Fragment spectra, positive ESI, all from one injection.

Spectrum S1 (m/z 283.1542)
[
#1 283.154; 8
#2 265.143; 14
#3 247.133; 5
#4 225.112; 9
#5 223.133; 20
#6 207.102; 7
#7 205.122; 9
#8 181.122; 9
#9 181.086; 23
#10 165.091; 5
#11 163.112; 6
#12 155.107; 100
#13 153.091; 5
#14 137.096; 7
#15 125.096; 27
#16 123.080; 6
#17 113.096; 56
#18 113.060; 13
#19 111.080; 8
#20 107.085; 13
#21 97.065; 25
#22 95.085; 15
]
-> The ion is C15H23O5+. Confidence 1.00. Retention time: 395 s.
Peak formulas, by exact mass: 95.085: C7H11+ loss of C8H12O5; 97.065: C6H9O+ loss of C9H14O4; 107.085: C8H11+ loss of C7H12O5; 111.080: C7H11O+ loss of C8H12O4; 113.060: C6H9O2+ loss of C9H14O3; 113.096: C7H13O+ loss of C8H10O4; 123.080: C8H11O+ loss of C7H12O4; 125.096: C8H13O+ loss of C7H10O4; 137.096: C9H13O+ loss of C6H10O4; 153.091: C9H13O2+ loss of C6H10O3; 155.107: C9H15O2+ loss of C6H8O3; 163.112: C11H15O+ loss of C4H8O4; 165.091: C10H13O2+ loss of C5H10O3; 181.086: C10H13O3+ loss of C5H10O2; 181.122: C11H17O2+ loss of C4H6O3; 205.122: C13H17O2+ loss of C2H6O3; 207.102: C12H15O3+ loss of C3H8O2; 223.133: C13H19O3+ loss of C2H4O2; 225.112: C12H17O4+ loss of C3H6O; 247.133: C15H19O3+ loss of 2 H2O; 265.143: C15H21O4+ loss of H2O; 283.154: C15H23O5+ (precursor)

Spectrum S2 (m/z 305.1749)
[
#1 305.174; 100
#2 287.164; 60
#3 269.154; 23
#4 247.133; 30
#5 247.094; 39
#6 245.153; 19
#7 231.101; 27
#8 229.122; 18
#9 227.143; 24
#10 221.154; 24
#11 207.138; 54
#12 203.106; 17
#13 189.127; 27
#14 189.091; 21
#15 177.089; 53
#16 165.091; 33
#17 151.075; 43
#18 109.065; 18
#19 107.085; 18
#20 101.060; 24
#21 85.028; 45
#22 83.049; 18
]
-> The ion is C18H25O4+. Confidence 1.00. Retention time: 396 s.
Peak formulas, by exact mass: 83.049: C5H7O+; 85.028: C4H5O2+; 101.060: C5H9O2+; 107.085: C8H11+ loss of C10H14O4; 109.065: C7H9O+ loss of C11H16O3; 151.075: C9H11O2+ loss of C9H14O2; 165.091: C10H13O2+ loss of C8H12O2; 189.091: C12H13O2+ loss of C6H12O2; 189.127: C13H17O+ loss of C5H8O3; 203.106: C13H15O2+ loss of C5H10O2; 207.138: C13H19O2+ loss of C5H6O2; 221.154: C14H21O2+ loss of C4H4O2; 227.143: C16H19O+ loss of C2H6O3; 229.122: C15H17O2+ loss of C3H8O2; 231.101: C14H15O3+ loss of C4H10O; 245.153: C16H21O2+ loss of C2H4O2; 247.133: C15H19O3+ loss of C3H6O; 269.154: C18H21O2+ loss of 2 H2O; 287.164: C18H23O3+ loss of H2O; 305.174: C18H25O4+ (precursor)

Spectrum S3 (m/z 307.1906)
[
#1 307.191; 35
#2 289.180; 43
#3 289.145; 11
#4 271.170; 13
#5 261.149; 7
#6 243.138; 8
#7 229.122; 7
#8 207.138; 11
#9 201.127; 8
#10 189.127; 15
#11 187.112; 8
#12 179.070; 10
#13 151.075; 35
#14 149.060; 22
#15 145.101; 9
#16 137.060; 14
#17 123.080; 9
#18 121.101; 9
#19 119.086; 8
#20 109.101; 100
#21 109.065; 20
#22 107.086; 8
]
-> The ion is C18H27O4+. Confidence 0.99. Retention time: 394 s.
Peak formulas, by exact mass: 107.086: C8H11+; 109.065: C7H9O+ loss of C11H18O3; 109.101: C8H13+ loss of C10H14O4; 119.086: C9H11+ loss of C9H16O4; 121.101: C9H13+ loss of C9H14O4; 123.080: C8H11O+ loss of C10H16O3; 137.060: C8H9O2+ loss of C10H18O2; 145.101: C11H13+ loss of C7H14O4; 149.060: C9H9O2+ loss of C9H18O2; 151.075: C9H11O2+ loss of C9H16O2; 179.070: C10H11O3+ loss of C8H16O; 187.112: C13H15O+ loss of C5H12O3; 189.127: C13H17O+ loss of C5H10O3; 201.127: C14H17O+ loss of C4H10O3; 207.138: C13H19O2+ loss of C5H8O2; 229.122: C15H17O2+ loss of C3H10O2; 243.138: C16H19O2+ loss of C2H8O2; 261.149: C16H21O3+ loss of C2H6O; 271.170: C18H23O2+ loss of 2 H2O; 289.180: C18H25O3+ loss of H2O; 307.191: C18H27O4+ (precursor)

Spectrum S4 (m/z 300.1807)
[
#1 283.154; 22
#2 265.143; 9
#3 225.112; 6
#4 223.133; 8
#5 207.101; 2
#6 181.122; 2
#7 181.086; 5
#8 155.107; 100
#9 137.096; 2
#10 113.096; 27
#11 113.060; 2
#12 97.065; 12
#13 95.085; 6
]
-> C15H26NO5+; most likely C15H22O5 as [M+NH4]+. No structure assigned. Confidence 0.98. Retention time: 396 s.
Peak formulas, by exact mass: 95.085: C7H11+; 97.065: C6H9O+; 113.096: C7H13O+ loss of C8H13NO4; 155.107: C9H15O2+ loss of C6H11NO3; 181.086: C10H13O3+ loss of C5H13NO2; 223.133: C13H19O3+ loss of C2H7NO2; 225.112: C12H17O4+ loss of C3H9NO; 265.143: C15H21O4+ loss of H2O + NH3; 283.154: C15H23O5+ loss of NH3

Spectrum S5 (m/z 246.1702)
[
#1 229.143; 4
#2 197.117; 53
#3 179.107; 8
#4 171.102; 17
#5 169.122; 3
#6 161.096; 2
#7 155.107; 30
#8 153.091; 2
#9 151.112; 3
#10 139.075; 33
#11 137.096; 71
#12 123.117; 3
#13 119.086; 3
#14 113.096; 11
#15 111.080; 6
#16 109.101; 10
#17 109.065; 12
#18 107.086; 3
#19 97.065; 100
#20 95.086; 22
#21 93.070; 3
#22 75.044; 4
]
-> The ion is C12H24NO4+. Confidence 1.00. Retention time: 394 s.
Peak formulas, by exact mass: 95.086: C7H11+ loss of C5H13NO4; 97.065: C6H9O+ loss of C6H15NO3; 109.065: C7H9O+ loss of C5H15NO3; 109.101: C8H13+ loss of C4H11NO4; 111.080: C7H11O+ loss of C5H13NO3; 113.096: C7H13O+ loss of C5H11NO3; 137.096: C9H13O+ loss of C3H11NO3; 155.107: C9H15O2+ loss of C3H9NO2; 171.102: C9H15O3+ loss of C3H9NO; 179.107: C11H15O2+ loss of CH9NO2; 197.117: C11H17O3+ loss of CH7NO; 229.143: C12H21O4+ loss of NH3

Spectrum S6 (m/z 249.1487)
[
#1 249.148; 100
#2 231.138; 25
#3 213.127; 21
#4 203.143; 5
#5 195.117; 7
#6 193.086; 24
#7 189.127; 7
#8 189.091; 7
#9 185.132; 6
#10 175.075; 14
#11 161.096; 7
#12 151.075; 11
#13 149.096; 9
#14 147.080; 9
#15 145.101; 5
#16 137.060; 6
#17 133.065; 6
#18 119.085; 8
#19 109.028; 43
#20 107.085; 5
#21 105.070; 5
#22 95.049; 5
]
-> C15H21O3+; most likely C15H20O3 as [M+H]+. No structure assigned. Confidence 0.87. Retention time: 396 s.
Peak formulas, by exact mass: 95.049: C6H7O+ loss of C9H14O2; 105.070: C8H9+ loss of C7H12O3; 107.085: C8H11+ loss of C7H10O3; 109.028: C6H5O2+ loss of C9H16O; 119.085: C9H11+ loss of C6H10O3; 133.065: C9H9O+ loss of C6H12O2; 137.060: C8H9O2+ loss of C7H12O; 145.101: C11H13+ loss of C4H8O3; 147.080: C10H11O+ loss of C5H10O2; 149.096: C10H13O+ loss of C5H8O2; 151.075: C9H11O2+ loss of C6H10O; 161.096: C11H13O+ loss of C4H8O2; 175.075: C11H11O2+ loss of C4H10O; 185.132: C14H17+ loss of CH2O2 + H2O; 189.091: C12H13O2+ loss of C3H8O; 189.127: C13H17O+ loss of C2H4O2; 193.086: C11H13O3+ loss of C4H8; 195.117: C15H15+ loss of 3 H2O; 203.143: C14H19O+ loss of CH2O2; 213.127: C15H17O+ loss of 2 H2O; 231.138: C15H19O2+ loss of H2O; 249.148: C15H21O3+ (precursor)

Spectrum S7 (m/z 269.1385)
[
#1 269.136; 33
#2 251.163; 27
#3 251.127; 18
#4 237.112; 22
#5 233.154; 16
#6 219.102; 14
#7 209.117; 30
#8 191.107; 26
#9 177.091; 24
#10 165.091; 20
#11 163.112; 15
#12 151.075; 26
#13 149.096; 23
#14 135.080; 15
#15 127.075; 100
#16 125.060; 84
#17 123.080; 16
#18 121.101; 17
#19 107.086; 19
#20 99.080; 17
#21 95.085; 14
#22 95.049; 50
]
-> The ion is C14H21O5+. Confidence 1.00. Retention time: 395 s.
Peak formulas, by exact mass: 95.049: C6H7O+ loss of C8H14O4; 95.085: C7H11+ loss of C7H10O5; 99.080: C6H11O+ loss of C8H10O4; 107.086: C8H11+ loss of C6H10O5; 121.101: C9H13+ loss of C5H8O5; 123.080: C8H11O+ loss of C6H10O4; 125.060: C7H9O2+ loss of C7H12O3; 127.075: C7H11O2+ loss of C7H10O3; 135.080: C9H11O+ loss of C5H10O4; 149.096: C10H13O+ loss of C4H8O4; 151.075: C9H11O2+ loss of C5H10O3; 163.112: C11H15O+ loss of C3H6O4; 165.091: C10H13O2+ loss of C4H8O3; 177.091: C11H13O2+ loss of C3H8O3; 191.107: C12H15O2+ loss of C2H6O3; 209.117: C12H17O3+ loss of C2H4O2; 219.102: C13H15O3+ loss of CH6O2; 237.112: C13H17O4+ loss of CH4O; 251.127: C14H19O4+ loss of H2O; 269.136: C14H21O5+ (precursor)

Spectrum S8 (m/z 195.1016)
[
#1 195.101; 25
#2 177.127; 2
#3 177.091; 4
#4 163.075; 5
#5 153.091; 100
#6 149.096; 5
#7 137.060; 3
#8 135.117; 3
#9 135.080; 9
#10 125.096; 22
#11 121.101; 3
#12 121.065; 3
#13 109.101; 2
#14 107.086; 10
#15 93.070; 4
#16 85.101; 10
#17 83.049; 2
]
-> The ion is C11H15O3+. Confidence 1.00. Retention time: 394 s.
Peak formulas, by exact mass: 107.086: C8H11+ loss of C3H4O3; 125.096: C8H13O+ loss of C3H2O2; 135.080: C9H11O+ loss of C2H4O2; 149.096: C10H13O+ loss of CH2O2; 153.091: C9H13O2+ loss of C2H2O; 163.075: C10H11O2+ loss of CH4O; 195.101: C11H15O3+ (precursor)

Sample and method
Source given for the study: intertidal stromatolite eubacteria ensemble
Mass spectrometer: Q Exactive
Setting: marine water
Method: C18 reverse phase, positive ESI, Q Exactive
Site: S9
Material: pool water (dissolved organic matter)
Title: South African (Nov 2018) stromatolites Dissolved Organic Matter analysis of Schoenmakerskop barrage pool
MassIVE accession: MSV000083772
